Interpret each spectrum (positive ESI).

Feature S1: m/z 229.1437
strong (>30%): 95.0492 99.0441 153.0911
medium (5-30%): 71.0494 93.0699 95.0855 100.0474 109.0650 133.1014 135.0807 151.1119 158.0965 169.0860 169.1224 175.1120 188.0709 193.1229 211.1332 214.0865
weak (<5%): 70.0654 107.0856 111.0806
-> Peaks explained: 99.0441 C5H7O2+, 95.0492 C6H7O+. C12H21O4+; most likely C12H20O4 as [M+H]+. No structure assigned. It comes off at 2.3 min.
Possible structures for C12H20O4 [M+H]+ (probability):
- 11-hydroxydodecane-2,5,8-trione, CC(=O)CCC(=O)CCC(=O)CCC(C)O (0.10)
- other (0.90)

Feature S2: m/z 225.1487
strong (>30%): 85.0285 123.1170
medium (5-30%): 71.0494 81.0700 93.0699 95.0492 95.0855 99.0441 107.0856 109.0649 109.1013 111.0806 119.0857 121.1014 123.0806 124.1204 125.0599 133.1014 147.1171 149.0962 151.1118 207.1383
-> Fragment formulas: 123.1170 C9H15+, 85.0285 C4H5O2+. Ion formula C13H21O3+; adduct and structure open. It comes off at 2.3 min.

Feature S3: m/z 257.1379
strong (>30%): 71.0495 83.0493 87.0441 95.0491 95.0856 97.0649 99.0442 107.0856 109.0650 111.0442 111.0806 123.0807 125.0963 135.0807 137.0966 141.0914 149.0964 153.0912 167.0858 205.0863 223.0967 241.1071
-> Fragments: 241.1071 C12H17O5+, 223.0967 C12H15O4+, 123.0807 C8H11O+, 99.0442 C5H7O2+. Formula only (level 4): ion C13H21O5+; adduct uncertain. It comes off at 2.3 min.

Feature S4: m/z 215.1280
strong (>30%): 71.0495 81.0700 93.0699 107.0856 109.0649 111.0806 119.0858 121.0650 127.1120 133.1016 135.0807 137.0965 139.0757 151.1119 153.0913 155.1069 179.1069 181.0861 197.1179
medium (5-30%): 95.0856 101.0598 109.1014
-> Peaks explained: 181.0861 C10H13O3+, 179.1069 C11H15O2+, 155.1069 C9H15O2+, 151.1119 C10H15O+, 127.1120 C8H15O+, 81.0700 C6H9+. Formula only (level 4): ion C11H19O4+; adduct uncertain. It comes off at 2.4 min.

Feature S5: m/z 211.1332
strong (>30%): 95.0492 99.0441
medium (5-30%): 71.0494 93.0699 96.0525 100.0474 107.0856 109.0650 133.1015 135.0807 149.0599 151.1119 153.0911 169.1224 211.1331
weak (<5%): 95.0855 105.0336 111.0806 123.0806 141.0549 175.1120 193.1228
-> Fragments: 169.1224 C10H17O2+, 153.0911 C9H13O2+, 135.0807 C9H11O+, 109.0650 C7H9O+, 99.0441 C5H7O2+, 95.0492 C6H7O+. Ion formula C12H19O3+; adduct and structure open. It comes off at 2.2 min.

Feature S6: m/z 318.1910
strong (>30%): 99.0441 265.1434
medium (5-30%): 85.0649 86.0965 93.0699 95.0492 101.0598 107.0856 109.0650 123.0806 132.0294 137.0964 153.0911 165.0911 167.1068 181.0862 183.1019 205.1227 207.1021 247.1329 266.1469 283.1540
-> Fragment formulas: 265.1434 C15H21O4+, 99.0441 C5H7O2+, 95.0492 C6H7O+. C15H28NO6+; most likely C15H24O6 as [M+NH4]+. No structure assigned. It comes off at 2.3 min.

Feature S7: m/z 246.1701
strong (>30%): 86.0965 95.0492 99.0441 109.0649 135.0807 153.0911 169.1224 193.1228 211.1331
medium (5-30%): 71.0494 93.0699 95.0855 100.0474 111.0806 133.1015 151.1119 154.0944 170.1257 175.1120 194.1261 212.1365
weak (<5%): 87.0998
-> Main product ions: 99.0441 C5H7O2+, 95.0492 C6H7O+. Ion formula C12H24NO4+; adduct and structure open. It comes off at 2.2 min.

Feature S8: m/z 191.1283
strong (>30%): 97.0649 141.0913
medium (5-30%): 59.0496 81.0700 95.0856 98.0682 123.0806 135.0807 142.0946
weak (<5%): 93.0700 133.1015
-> Assigned ions: 141.0913 C8H13O2+, 97.0649 C6H9O+. C9H19O4+; most likely C9H18O4 as [M+H]+. No structure assigned. It comes off at 2.2 min.
Possible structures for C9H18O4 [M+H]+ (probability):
- 2-(methoxymethyl)-4,6-dimethyloxane-3,5-diol, COCC1OC(C)C(O)C(C)C1O (0.04)
- methyl (6S)-6,8-dihydroxyoctanoate, COC(=O)CCCCC(O)CCO (0.04)
- 2-(methoxymethyl)-5,6-dimethyloxane-3,4-diol, COCC1OC(C)C(C)C(O)C1O (0.04)
- other (0.88)

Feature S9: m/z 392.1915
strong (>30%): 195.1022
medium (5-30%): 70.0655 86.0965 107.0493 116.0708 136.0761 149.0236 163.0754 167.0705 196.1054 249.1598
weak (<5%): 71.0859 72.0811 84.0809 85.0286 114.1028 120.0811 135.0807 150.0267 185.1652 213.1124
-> C17H30NO9+; most likely C17H26O9 as [M+NH4]+. No structure assigned. It comes off at 2.3 min.
Possible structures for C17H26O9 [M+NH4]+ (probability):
- CCC(O)c1cc(OC)c(OC2OC(CO)C(O)C(O)C2O)c(OC)c1 (0.26)
- other (0.74)

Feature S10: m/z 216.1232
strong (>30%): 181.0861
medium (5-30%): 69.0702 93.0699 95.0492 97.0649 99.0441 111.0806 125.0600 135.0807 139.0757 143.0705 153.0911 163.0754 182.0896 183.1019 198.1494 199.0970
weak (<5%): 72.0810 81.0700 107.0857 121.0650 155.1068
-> C10H18NO4+; most likely C10H14O4 as [M+NH4]+. No structure assigned. It comes off at 2.2 min.
Possible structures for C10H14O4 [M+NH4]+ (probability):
- 1-(2-methyl-5-oxooxolan-2-yl)pentane-1,4-dione, CC(=O)CCC(=O)C1(C)CCC(=O)O1 (0.15)
- 5-methyl-5-[(5-oxooxolan-2-yl)methyl]oxolan-2-one, CC1(CC2CCC(=O)O2)CCC(=O)O1 (0.03)
- other (0.82)

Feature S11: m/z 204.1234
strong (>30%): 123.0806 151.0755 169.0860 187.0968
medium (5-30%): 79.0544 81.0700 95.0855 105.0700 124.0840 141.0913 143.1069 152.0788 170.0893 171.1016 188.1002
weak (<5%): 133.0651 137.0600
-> Fragments: 187.0968 C9H15O4+, 169.0860 C9H13O3+, 151.0755 C9H11O2+, 123.0806 C8H11O+. C9H18NO4+; most likely C9H14O4 as [M+NH4]+. No structure assigned. It comes off at 2.2 min.

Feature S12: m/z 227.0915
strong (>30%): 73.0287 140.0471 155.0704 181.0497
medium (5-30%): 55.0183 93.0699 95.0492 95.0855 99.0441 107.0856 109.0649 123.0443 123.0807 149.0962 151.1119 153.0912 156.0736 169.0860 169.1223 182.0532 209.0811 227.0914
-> Main product ions: 181.0497 C9H9O4+, 155.0704 C8H11O3+, 73.0287 C3H5O2+. C11H15O5+; most likely C11H14O5 as [M+H]+. No structure assigned. Likely class: Organooxygen compounds. It comes off at 2.4 min.
Possible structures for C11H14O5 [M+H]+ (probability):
- COc1cc(C(=O)CCO)cc(OC)c1O (0.44)
- COc1cc(C(=O)CCO)cc(CO)c1O (0.03)
- other (0.53)

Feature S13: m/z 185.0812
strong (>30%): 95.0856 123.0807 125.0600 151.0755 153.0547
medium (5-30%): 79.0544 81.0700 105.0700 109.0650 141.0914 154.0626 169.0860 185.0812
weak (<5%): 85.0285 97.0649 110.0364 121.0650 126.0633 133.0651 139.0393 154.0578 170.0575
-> Assigned ions: 153.0547 C8H9O3+, 125.0600 C7H9O2+, 123.0807 C8H11O+, 95.0856 C7H11+. C9H13O4+; most likely C9H12O4 as [M+H]+. No structure assigned. It comes off at 2.2 min.
Possible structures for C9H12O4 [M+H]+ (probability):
- 3,4,5-Trimethoxyphenol, COc1cc(O)cc(OC)c1OC (0.10)
- 2,4,5-trimethoxyphenol, COc1cc(OC)c(OC)cc1O (0.03)
- other (0.87)

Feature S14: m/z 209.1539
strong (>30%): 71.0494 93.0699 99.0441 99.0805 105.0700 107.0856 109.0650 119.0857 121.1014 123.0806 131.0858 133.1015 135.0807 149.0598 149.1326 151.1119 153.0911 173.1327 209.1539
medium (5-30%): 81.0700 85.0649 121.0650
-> Fragments: 151.1119 C10H15O+, 133.1015 C10H13+, 119.0857 C9H11+, 99.0441 C5H7O2+, 93.0699 C7H9+, 71.0494 C4H7O+. Ion formula C13H21O2+; adduct and structure open. It comes off at 2.5 min.

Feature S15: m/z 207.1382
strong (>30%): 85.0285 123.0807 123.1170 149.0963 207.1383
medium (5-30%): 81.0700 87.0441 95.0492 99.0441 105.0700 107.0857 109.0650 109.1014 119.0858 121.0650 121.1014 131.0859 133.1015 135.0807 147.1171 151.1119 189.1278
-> Fragments: 149.0963 C10H13O+, 123.1170 C9H15+. Ion formula C13H19O2+; adduct and structure open. It comes off at 2.3 min.

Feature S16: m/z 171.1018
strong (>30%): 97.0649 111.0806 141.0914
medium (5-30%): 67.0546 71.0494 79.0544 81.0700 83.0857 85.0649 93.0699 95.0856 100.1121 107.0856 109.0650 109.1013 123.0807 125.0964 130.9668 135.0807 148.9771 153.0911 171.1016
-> Ion formula C9H15O3+; adduct and structure open. It comes off at 2.2 min.

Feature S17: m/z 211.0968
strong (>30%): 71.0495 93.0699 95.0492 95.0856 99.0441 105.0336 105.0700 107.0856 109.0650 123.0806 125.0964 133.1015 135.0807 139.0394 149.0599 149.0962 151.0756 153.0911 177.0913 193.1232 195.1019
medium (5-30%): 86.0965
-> Main product ions: 149.0599 C9H9O2+, 99.0441 C5H7O2+. Level 4: C11H15O4+. It comes off at 2.4 min.

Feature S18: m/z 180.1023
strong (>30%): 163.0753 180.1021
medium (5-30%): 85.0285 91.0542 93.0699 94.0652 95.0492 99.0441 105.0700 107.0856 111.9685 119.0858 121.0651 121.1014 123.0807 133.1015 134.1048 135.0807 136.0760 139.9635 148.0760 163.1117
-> Fragment formulas: 163.0753 C10H11O2+, 148.0760 C9H10NO+, 135.0807 C9H11O+, 123.0807 C8H11O+. Ion formula C10H14NO2+; adduct and structure open. It comes off at 2.4 min.

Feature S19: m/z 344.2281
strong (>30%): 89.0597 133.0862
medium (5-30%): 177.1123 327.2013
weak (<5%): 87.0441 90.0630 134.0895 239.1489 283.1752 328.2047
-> Fragments: 327.2013 C14H31O8+, 177.1123 C8H17O4+, 133.0862 C6H13O3+, 89.0597 C4H9O2+. [M+NH4]+ of C14H30O8: heptaethylene glycol, OCCOCCOCCOCCOCCOCCOCCO, or an isomer much like it. Likely class: Organooxygen compounds. It comes off at 2.2 min.
Possible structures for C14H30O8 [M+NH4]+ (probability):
- heptaethylene glycol, OCCOCCOCCOCCOCCOCCOCCO (0.48)
- other (0.52)

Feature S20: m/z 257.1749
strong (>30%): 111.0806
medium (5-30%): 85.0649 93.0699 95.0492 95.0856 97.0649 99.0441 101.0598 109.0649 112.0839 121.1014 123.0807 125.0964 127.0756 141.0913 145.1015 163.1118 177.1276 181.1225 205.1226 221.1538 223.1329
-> Peaks explained: 125.0964 C8H13O+, 111.0806 C7H11O+. Ion formula C14H25O4+; adduct and structure open. It comes off at 2.5 min.

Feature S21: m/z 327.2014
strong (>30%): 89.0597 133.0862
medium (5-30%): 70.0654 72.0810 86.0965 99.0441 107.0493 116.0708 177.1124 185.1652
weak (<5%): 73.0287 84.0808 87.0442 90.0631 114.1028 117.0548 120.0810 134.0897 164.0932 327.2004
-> Fragment formulas: 133.0862 C6H13O3+, 99.0441 C5H7O2+, 89.0597 C4H9O2+. [M+H]+ of C14H30O8: heptaethylene glycol, OCCOCCOCCOCCOCCOCCOCCO. Likely class: Organooxygen compounds. It comes off at 2.2 min.
Possible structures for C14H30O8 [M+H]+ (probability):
- heptaethylene glycol, OCCOCCOCCOCCOCCOCCOCCO (0.95)
- other (0.05)

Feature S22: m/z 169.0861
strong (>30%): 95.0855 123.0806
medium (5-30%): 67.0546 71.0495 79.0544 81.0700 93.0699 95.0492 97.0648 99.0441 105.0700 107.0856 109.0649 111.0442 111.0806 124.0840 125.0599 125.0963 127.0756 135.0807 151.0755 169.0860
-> Fragment formulas: 151.0755 C9H11O2+, 123.0806 C8H11O+, 109.0649 C7H9O+, 99.0441 C5H7O2+, 95.0855 C7H11+, 81.0700 C6H9+. Ion formula C9H13O3+; adduct and structure open. It comes off at 2.3 min.

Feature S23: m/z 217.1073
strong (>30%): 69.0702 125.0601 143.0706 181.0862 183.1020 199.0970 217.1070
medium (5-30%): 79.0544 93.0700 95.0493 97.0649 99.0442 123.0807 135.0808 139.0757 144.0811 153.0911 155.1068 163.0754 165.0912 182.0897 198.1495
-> Main product ions: 199.0970 C10H15O4+, 181.0862 C10H13O3+, 143.0706 C7H11O3+, 125.0601 C7H9O2+, 99.0442 C5H7O2+, 69.0702 C5H9+. Ion formula C10H17O5+; adduct and structure open. It comes off at 2.2 min.

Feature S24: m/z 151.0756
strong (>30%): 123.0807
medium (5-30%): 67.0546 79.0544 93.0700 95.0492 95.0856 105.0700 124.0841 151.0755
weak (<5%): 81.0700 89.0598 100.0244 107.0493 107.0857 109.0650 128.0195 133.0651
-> Assigned ions: 123.0807 C8H11O+, 105.0700 C8H9+, 95.0856 C7H11+, 95.0492 C6H7O+. Ion formula C9H11O2+; adduct and structure open. It comes off at 2.2 min.

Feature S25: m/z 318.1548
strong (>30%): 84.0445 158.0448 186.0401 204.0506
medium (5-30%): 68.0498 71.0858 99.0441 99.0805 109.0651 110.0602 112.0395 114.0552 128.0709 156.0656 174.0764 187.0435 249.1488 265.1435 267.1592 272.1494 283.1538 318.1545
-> Fragments: 204.0506 C7H10NO6+, 186.0401 C7H8NO5+, 158.0448 C6H8NO4+. Ion formula C14H24NO7+; adduct and structure open. It comes off at 2.4 min.

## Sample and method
Sample origin: Homo sapiens
Mass spectrometer: Q Exactive
Study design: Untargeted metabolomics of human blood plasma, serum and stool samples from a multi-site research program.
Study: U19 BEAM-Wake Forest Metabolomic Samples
